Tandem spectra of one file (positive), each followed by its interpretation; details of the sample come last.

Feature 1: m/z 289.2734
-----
- <57.071, 100> (C4H9+)
- <58.074, 5>
- <71.086, 75> (C5H11+)
- <72.090, 6>
- <85.102, 50> (C6H13+)
- <89.060, 14>
- <90.977, 14>
- <95.086, 5> (C7H11+)
- <107.070, 12> (C4H11O3+)
-----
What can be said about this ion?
Ion C17H37O3+, likely [M+H]+ of C17H36O3; structure open. Confidence 0.96. RT = 6.0 min.
Possible structures for C17H36O3 [M+H]+ (probability): 2-(2-tridecoxyethoxy)ethanol, CCCCCCCCCCCCCOCCOCCO: 24%; 2-[2-(11-methyldodecoxy)ethoxy]ethanol, CC(C)CCCCCCCCCCOCCOCCO: 3%; other: 73%

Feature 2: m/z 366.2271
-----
- <57.071, 23> (C4H9+)
- <71.050, 7> (C4H7O+)
- <71.086, 34> (C5H11+)
- <89.060, 26>
- <91.055, 6> (C7H7+)
- <149.023, 100> (C8H5O3+)
- <150.027, 10>
- <219.065, 16>
- <219.117, 30> (C17H15+)
-----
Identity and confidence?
Ion C20H32NO5+, likely [M+NH4]+ of C20H28O5; structure open. Confidence 0.98. RT = 6.0 min

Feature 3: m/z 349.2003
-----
- <57.071, 34> (C4H9+)
- <71.050, 8> (C4H7O+)
- <71.086, 41> (C5H11+)
- <85.102, 7> (C6H13+)
- <89.060, 40>
- <149.023, 100> (C8H5O3+)
- <150.027, 10>
- <151.096, 17> (C6H15O4+)
- <219.065, 14> (C12H11O4+)
-----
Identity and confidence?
Ion C20H29O5+, likely [M+H]+ of C20H28O5; structure open. Class: Benzene and substituted derivatives. Confidence 0.98. RT = 6.0 min

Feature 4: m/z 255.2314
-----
- <55.055, 29> (C4H7+)
- <57.071, 58> (C4H9+)
- <60.045, 63>
- <67.055, 35> (C5H7+)
- <69.071, 83> (C5H9+)
- <71.050, 20> (C4H7O+)
- <71.086, 51> (C5H11+)
- <81.070, 90> (C6H9+)
- <83.086, 57> (C6H11+)
- <85.065, 23> (C5H9O+)
- <85.102, 30> (C6H13+)
- <93.070, 26> (C7H9+)
- <95.086, 100> (C7H11+)
- <97.101, 48> (C7H13+)
- <99.081, 25> (C6H11O+)
- <107.086, 20> (C8H11+)
- <109.101, 52> (C8H13+)
- <113.096, 54> (C7H13O+)
- <121.101, 48> (C9H13+)
- <123.117, 51> (C9H15+)
- <127.112, 24> (C8H15O+)
- <135.117, 29> (C10H15+)
- <149.132, 28>
- <155.143, 25> (C10H19O+)
- <163.148, 24>
- <212.237, 22>
- <219.210, 22> (C16H27+ (2 H2O lost))
- <237.221, 35> (C16H29O+ (H2O lost))
-----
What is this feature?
Composition C16H31O2+; not identified further. Confidence 1.00. RT = 6.1 min

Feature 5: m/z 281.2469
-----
- <55.055, 35> (C4H7+)
- <57.071, 100> (C4H9+)
- <60.045, 29>
- <67.055, 23> (C5H7+)
- <69.071, 94> (C5H9+)
- <71.050, 16> (C4H7O+)
- <71.086, 56> (C5H11+)
- <81.070, 47> (C6H9+)
- <83.086, 98> (C6H11+)
- <85.065, 15> (C5H9O+)
- <85.102, 46> (C6H13+)
- <90.977, 28>
- <95.086, 80> (C7H11+)
- <97.102, 82> (C7H13+)
- <99.081, 15> (C6H11O+)
- <107.086, 17> (C8H11+)
- <109.101, 84> (C8H13+)
- <111.117, 31> (C8H15+)
- <121.101, 24> (C9H13+)
- <123.117, 48> (C9H15+)
- <125.132, 17> (C9H17+)
- <135.117, 19> (C10H15+)
- <137.132, 27> (C10H17+)
- <149.132, 21> (C11H17+)
- <151.148, 22> (C11H19+)
- <240.268, 34>
- <247.242, 15>
- <281.247, 22> (precursor)
-----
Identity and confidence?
Composition C18H33O2+; not identified further. Confidence 1.00. RT = 6.1 min

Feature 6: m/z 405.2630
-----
- <57.034, 10> (C3H5O+)
- <57.071, 10> (C4H9+)
- <69.070, 10> (C5H9+)
- <71.086, 9> (C5H11+)
- <81.070, 5> (C6H9+)
- <89.060, 6>
- <95.086, 6> (C7H11+)
- <109.101, 11> (C8H13+)
- <127.112, 16> (C8H15O+)
- <129.018, 16> (C5H5O4+)
- <130.022, 5>
- <149.023, 100> (C8H5O3+)
- <150.027, 8>
- <157.013, 5> (C6H5O5+)
- <165.091, 21> (C10H13O2+)
- <167.034, 9> (C8H7O4+)
- <179.106, 5> (C11H15O2+)
- <185.081, 7> (C9H13O4+)
- <193.122, 5> (C12H17O2+)
- <195.123, 6> (C8H19O5+)
-----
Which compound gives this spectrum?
Composition C24H37O5+; not identified further. Confidence 0.93. RT = 6.1 min

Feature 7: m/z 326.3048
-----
- <57.071, 57> (C4H9+)
- <67.055, 25> (C5H7+)
- <69.070, 50> (C5H9+)
- <71.086, 48> (C5H11+)
- <77.006, 21>
- <81.070, 66> (C6H9+)
- <83.086, 54> (C6H11+)
- <85.065, 20> (C5H9O+)
- <85.102, 18> (C6H13+)
- <90.055, 17> (C3H8NO2+)
- <95.016, 67>
- <95.086, 85> (C7H11+)
- <97.065, 21> (C6H9O+)
- <97.102, 46> (C7H13+)
- <98.985, 18>
- <109.101, 44> (C8H13+)
- <111.117, 24> (C8H15+)
- <121.101, 29> (C9H13+)
- <123.117, 33> (C9H15+)
- <135.117, 22> (C10H15+)
- <147.117, 18> (C11H15+)
- <151.111, 44> (C10H15O+)
- <165.127, 100> (C11H17O+)
- <179.143, 28> (C12H19O+)
- <291.268, 22>
- <293.247, 44>
- <310.310, 16>
- <326.305, 22> (precursor)
-----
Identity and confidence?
Composition C20H40NO2+; not identified further. Confidence 1.00. RT = 6.1 min

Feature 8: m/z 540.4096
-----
- <57.071, 5> (C4H9+)
- <59.050, 8> (C3H7O+)
- <64.978, 5>
- <85.102, 7> (C6H13+)
- <87.045, 32> (C4H7O2+)
- <89.060, 71> (C4H9O2+)
- <90.064, 4>
- <90.977, 5>
- <103.039, 100> (C4H7O3+)
- <103.076, 10> (C5H11O2+)
- <107.071, 6> (C4H11O3+)
- <109.101, 6> (C8H13+)
- <123.117, 4> (C9H15+)
- <131.070, 9> (C6H11O3+)
- <133.086, 56> (C6H13O3+)
- <147.065, 12> (C6H11O4+)
- <163.096, 5> (C7H15O4+)
- <175.097, 6> (C8H15O4+)
- <181.060, 4>
- <207.123, 9> (C9H19O5+)
- <221.849, 4>
- <223.221, 5>
- <256.264, 6> (C16H34NO+)
- <295.177, 4>
- <341.180, 24> (C14H29O9+)
- <448.933, 5>
-----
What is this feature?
Ion C27H58NO9+, likely [M+NH4]+ of C27H54O9; structure open. Confidence 0.94. RT = 6.2 min.
Possible structures for C27H54O9 [M+NH4]+ (probability): CCCCCCCCCCCCCOCCOCCOCCOCCOCCOCCOCC(=O)O: 13%; other: 87%

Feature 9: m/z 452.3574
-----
- <57.071, 10> (C4H9+)
- <59.050, 9> (C3H7O+)
- <71.086, 16> (C5H11+)
- <87.045, 34> (C4H7O2+)
- <89.060, 67> (C4H9O2+)
- <90.977, 14>
- <103.039, 100> (C4H7O3+)
- <103.076, 8> (C5H11O2+)
- <104.043, 5>
- <113.060, 9> (C6H9O2+)
- <121.086, 33> (C5H13O3+)
- <131.070, 37> (C6H11O3+)
- <133.086, 65> (C6H13O3+)
- <134.089, 4>
- <141.091, 14> (C8H13O2+)
- <147.065, 15> (C6H11O4+)
- <149.023, 28>
- <151.097, 6> (C6H15O4+)
- <207.123, 43> (C9H19O5+)
- <208.126, 5>
- <235.117, 29> (C10H19O6+)
- <253.128, 62> (C10H21O7+)
- <254.131, 8>
-----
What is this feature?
Ion C23H50NO7+, likely [M+NH4]+ of C23H46O7; structure open. Confidence 0.95. RT = 6.2 min.
Possible structures for C23H46O7 [M+NH4]+ (probability): CCCCCCCCCCCCCOCCOCCOCCOCCOCC(=O)O: 30%; CCCCCCCCCCCCCOC(=O)COCCOCCOCCOCCO: 18%; other: 52%

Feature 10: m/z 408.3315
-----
- <57.071, 8> (C4H9+)
- <59.050, 24> (C3H7O+)
- <71.086, 10> (C5H11+)
- <77.060, 14> (C3H9O2+)
- <85.102, 5> (C6H13+)
- <87.045, 64> (C4H7O2+)
- <89.060, 21>
- <99.081, 47> (C6H11O+)
- <103.039, 43> (C4H7O3+)
- <103.076, 17> (C5H11O2+)
- <107.071, 9> (C4H11O3+)
- <131.070, 4> (C6H11O3+)
- <133.086, 5>
- <149.023, 5>
- <163.096, 100> (C7H15O4+)
- <164.100, 8>
- <191.091, 35> (C8H15O5+)
- <195.123, 4> (C8H19O5+)
- <209.102, 63> (C8H17O6+)
- <210.105, 6>
-----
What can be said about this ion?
Ion C21H46NO6+, likely [M+NH4]+ of C21H42O6; structure open. Confidence 0.95. RT = 6.2 min.
Possible structures for C21H42O6 [M+NH4]+ (probability): 2-[2-[2-(2-tridecoxyethoxy)ethoxy]ethoxy]acetic acid, CCCCCCCCCCCCCOCCOCCOCCOCC(=O)O: 30%; other: 70%

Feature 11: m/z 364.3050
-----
- <57.071, 28> (C4H9+)
- <69.071, 5> (C5H9+)
- <71.086, 22> (C5H11+)
- <80.948, 12>
- <81.070, 9> (C6H9+)
- <82.945, 10>
- <83.086, 8> (C6H11+)
- <85.065, 7> (C5H9O+)
- <85.102, 16> (C6H13+)
- <87.045, 49> (C4H7O2+)
- <89.060, 37>
- <90.977, 14>
- <95.086, 9> (C7H11+)
- <97.102, 4> (C7H13+)
- <103.039, 100> (C4H7O3+)
- <104.043, 5>
- <107.071, 53> (C4H11O3+)
- <109.101, 6> (C8H13+)
- <119.070, 43> (C5H11O3+)
- <123.117, 7> (C9H15+)
- <147.065, 41> (C6H11O4+)
- <147.117, 4> (C11H15+)
- <149.023, 11>
- <151.096, 13> (C6H15O4+)
- <165.076, 37> (C6H13O5+)
- <166.079, 5>
- <267.112, 8>
- <305.247, 9>
-----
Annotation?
Ion C19H42NO5+, likely [M+NH4]+ of C19H38O5; structure open. Confidence 0.92. RT = 6.2 min.
Possible structures for C19H38O5 [M+NH4]+ (probability): 2-[2-(2-tridecoxyethoxy)ethoxy]acetic acid, CCCCCCCCCCCCCOCCOCCOCC(=O)O: 36%; other: 64%

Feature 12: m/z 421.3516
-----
- <71.086, 4> (C5H11+)
- <89.060, 100>
- <90.063, 5>
- <90.977, 5>
- <133.086, 60>
- <149.023, 5>
- <151.096, 6> (C6H15O4+)
- <177.112, 7>
- <195.123, 39> (C8H19O5+)
- <239.149, 25> (C10H23O6+)
-----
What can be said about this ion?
Ion C23H49O6+, likely [M+H]+ of C23H48O6; structure open. Confidence 0.97. RT = 6.2 min.
Possible structures for C23H48O6 [M+H]+ (probability): 2-[2-[2-[2-(2-tridecoxyethoxy)ethoxy]ethoxy]ethoxy]ethanol, CCCCCCCCCCCCCOCCOCCOCCOCCOCCO: 16%; CCCCCCCCCCCC(C)OCCOCCOCCOCCOCCO (in silico): 8%; other: 76%

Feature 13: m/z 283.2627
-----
- <55.055, 20> (C4H7+)
- <57.071, 60> (C4H9+)
- <60.045, 17>
- <67.055, 28> (C5H7+)
- <69.071, 68> (C5H9+)
- <71.050, 24> (C4H7O+)
- <71.086, 35> (C5H11+)
- <80.948, 69>
- <81.070, 86> (C6H9+)
- <83.086, 68> (C6H11+)
- <85.065, 19> (C5H9O+)
- <85.102, 37> (C6H13+)
- <90.977, 33>
- <93.070, 18> (C7H9+)
- <95.086, 80> (C7H11+)
- <97.102, 58> (C7H13+)
- <99.081, 18> (C6H11O+)
- <107.086, 20> (C8H11+)
- <109.101, 68> (C8H13+)
- <111.080, 16> (C7H11O+)
- <111.117, 30> (C8H15+)
- <121.101, 26> (C9H13+)
- <123.117, 39> (C9H15+)
- <135.117, 16> (C10H15+)
- <137.132, 19> (C10H17+)
- <240.269, 17>
- <247.242, 26> (C18H31+ (2 H2O lost))
- <283.263, 100> (precursor)
-----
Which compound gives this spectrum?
Composition C18H35O2+; not identified further. Confidence 1.00. RT = 6.3 min

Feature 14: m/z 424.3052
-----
- <57.071, 12> (C4H9+)
- <69.071, 18> (C5H9+)
- <71.086, 18> (C5H11+)
- <111.117, 9> (C8H15+)
- <129.127, 7> (C8H17O+)
- <149.023, 100> (C8H5O3+)
- <150.027, 10>
- <167.034, 13> (C8H7O4+)
-----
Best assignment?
Ion C24H42NO5+, likely [M+NH4]+ of C24H38O5; structure open. Confidence 0.99. RT = 6.3 min

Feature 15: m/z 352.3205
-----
- <55.055, 13> (C4H7+)
- <57.071, 18> (C4H9+)
- <67.055, 54> (C5H7+)
- <69.071, 35> (C5H9+)
- <71.086, 15> (C5H11+)
- <81.070, 100> (C6H9+)
- <83.086, 34> (C6H11+)
- <85.102, 7> (C6H13+)
- <89.060, 11>
- <93.070, 12> (C7H9+)
- <95.086, 100> (C7H11+)
- <96.089, 8>
- <97.102, 23> (C7H13+)
- <107.086, 12> (C8H11+)
- <109.101, 61> (C8H13+)
- <111.117, 9> (C8H15+)
- <121.101, 17> (C9H13+)
- <123.117, 35> (C9H15+)
- <133.101, 8> (C10H13+)
- <135.117, 15> (C10H15+)
- <137.132, 15> (C10H17+)
- <149.132, 8> (C11H17+)
- <153.127, 7> (C10H17O+)
- <161.132, 7> (C12H17+)
- <317.283, 16>
- <335.294, 98>
- <336.297, 27>
- <352.320, 20> (precursor)
-----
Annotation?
Ion C22H42NO2+, likely [M+NH4]+ of C22H38O2; structure open. Confidence 0.91. RT = 6.3 min

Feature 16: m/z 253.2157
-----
- <55.055, 16> (C4H7+)
- <57.034, 7> (C3H5O+)
- <57.071, 37> (C4H9+)
- <60.045, 14>
- <67.055, 8> (C5H7+)
- <69.070, 53> (C5H9+)
- <71.086, 19> (C5H11+)
- <79.055, 6> (C6H7+)
- <81.070, 33> (C6H9+)
- <83.086, 39> (C6H11+)
- <85.065, 10> (C5H9O+)
- <85.102, 14> (C6H13+)
- <95.086, 35> (C7H11+)
- <97.102, 19> (C7H13+)
- <99.081, 10> (C6H11O+)
- <109.101, 31> (C8H13+)
- <111.117, 17> (C8H15+)
- <113.096, 10> (C7H13O+)
- <121.102, 8> (C9H13+)
- <123.117, 19> (C9H15+)
- <124.120, 6>
- <127.076, 7> (C7H11O2+)
- <139.112, 6> (C9H15O+)
- <151.148, 8> (C11H19+)
- <155.107, 6> (C9H15O2+ (C7H14 lost))
- <165.164, 7> (C12H21+ (C4H8O2 lost))
- <212.237, 28>
- <253.216, 100> (precursor)
-----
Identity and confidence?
Composition C16H29O2+; not identified further. Confidence 1.00. RT = 6.4 min

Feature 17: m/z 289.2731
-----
- <57.071, 56> (C4H9+)
- <71.086, 42> (C5H11+)
- <85.102, 28> (C6H13+)
- <89.060, 100>
- <90.063, 6>
- <90.977, 10>
- <95.086, 4> (C7H11+)
- <107.071, 59> (C4H11O3+)
-----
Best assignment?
Ion C17H37O3+, likely [M+H]+ of C17H36O3; structure open. Class: Organooxygen compounds. Confidence 0.98. RT = 6.4 min.
Possible structures for C17H36O3 [M+H]+ (probability): 2-(2-tridecoxyethoxy)ethanol, CCCCCCCCCCCCCOCCOCCO: 27%; other: 73%

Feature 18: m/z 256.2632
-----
- <55.055, 4> (C4H7+)
- <57.034, 2> (C3H5O+)
- <57.071, 6> (C4H9+)
- <59.050, 4> (C3H7O+)
- <60.000, 2>
- <60.045, 6> (C2H6NO+)
- <60.082, 2> (C3H10N+)
- <63.986, 2>
- <69.070, 9> (C5H9+)
- <71.086, 3> (C5H11+)
- <74.061, 2> (C3H8NO+)
- <74.097, 9> (C4H12N+)
- <77.907, 2>
- <80.948, 9>
- <81.070, 6> (C6H9+)
- <83.086, 2> (C6H11+)
- <85.102, 3> (C6H13+)
- <89.060, 3>
- <95.086, 5> (C7H11+)
- <97.101, 4> (C7H13+)
- <109.101, 4> (C8H13+)
- <111.117, 3> (C8H15+)
- <116.840, 2>
- <160.076, 5>
- <193.856, 3>
- <205.108, 2>
- <256.263, 100> (precursor)
-----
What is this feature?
Composition C16H34NO+; not identified further. Confidence 0.93. RT = 6.4 min

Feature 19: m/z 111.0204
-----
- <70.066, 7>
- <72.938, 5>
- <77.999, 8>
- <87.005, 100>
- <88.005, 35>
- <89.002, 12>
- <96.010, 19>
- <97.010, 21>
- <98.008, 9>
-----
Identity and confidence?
Unknown. RT = 6.4 min

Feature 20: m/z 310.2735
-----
- <57.071, 100> (C4H9+)
- <67.055, 23> (C5H7+)
- <69.071, 34> (C5H9+)
- <71.086, 17> (C5H11+)
- <81.070, 30> (C6H9+)
- <83.086, 29> (C6H11+)
- <85.065, 22> (C5H9O+)
- <85.102, 34> (C6H13+)
- <90.977, 15>
- <93.070, 27> (C7H9+)
- <95.086, 47> (C7H11+)
- <97.102, 20> (C7H13+)
- <105.070, 14> (C8H9+)
- <107.086, 19> (C8H11+)
- <109.101, 45> (C8H13+)
- <113.096, 23> (C7H13O+)
- <121.101, 17> (C9H13+)
- <123.117, 18> (C9H15+)
- <127.112, 29> (C8H15O+)
- <133.101, 40> (C10H13+)
- <147.117, 27> (C11H15+)
- <149.132, 19> (C11H17+)
- <151.112, 64> (C10H15O+)
- <151.148, 16> (C11H19+)
- <165.127, 37> (C11H17O+)
- <193.159, 16> (C13H21O+)
- <275.237, 15> (C19H31O+ (H2O + NH3 lost))
- <293.247, 18>
-----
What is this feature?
Composition C19H36NO2+; not identified further. Confidence 1.00. RT = 6.4 min

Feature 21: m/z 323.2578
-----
- <55.055, 23> (C4H7+)
- <57.071, 69> (C4H9+)
- <67.055, 24> (C5H7+)
- <69.070, 53> (C5H9+)
- <71.050, 22> (C4H7O+)
- <71.086, 38> (C5H11+)
- <81.070, 71> (C6H9+)
- <83.086, 72> (C6H11+)
- <85.102, 40> (C6H13+)
- <93.070, 28> (C7H9+)
- <95.086, 100> (C7H11+)
- <97.101, 55> (C7H13+)
- <99.081, 25> (C6H11O+)
- <107.086, 20> (C8H11+)
- <109.101, 85> (C8H13+)
- <113.096, 21>
- <114.961, 25>
- <121.101, 22> (C9H13+)
- <123.117, 27> (C9H15+)
- <135.117, 27> (C10H15+)
- <137.132, 28> (C10H17+)
- <149.132, 32> (C11H17+)
- <163.148, 27> (C12H19+)
- <252.088, 33>
- <254.105, 36>
- <305.248, 24> (C20H33O2+ (H2O lost))
- <307.263, 20>
- <323.258, 57> (precursor)
-----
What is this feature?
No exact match. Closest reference: FA 18:1 ([M+H-H2O]+ 265.2526), shifted by +58.0055 (+C2H2O2). Ion formula C20H35O3+. The scaffold is a hypothesis. RT = 6.4 min

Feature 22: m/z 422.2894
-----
- <57.071, 9> (C4H9+)
- <71.086, 13> (C5H11+)
- <83.086, 4> (C6H11+)
- <109.101, 43> (C8H13+)
- <110.105, 4>
- <127.112, 100> (C8H15O+)
- <128.115, 9>
- <149.023, 43> (C8H5O3+)
-----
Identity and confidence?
Ion formula probably C24H40NO5+. Confidence 0.86. RT = 6.5 min

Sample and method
MS platform: Q Exactive
Run type: blank
Project: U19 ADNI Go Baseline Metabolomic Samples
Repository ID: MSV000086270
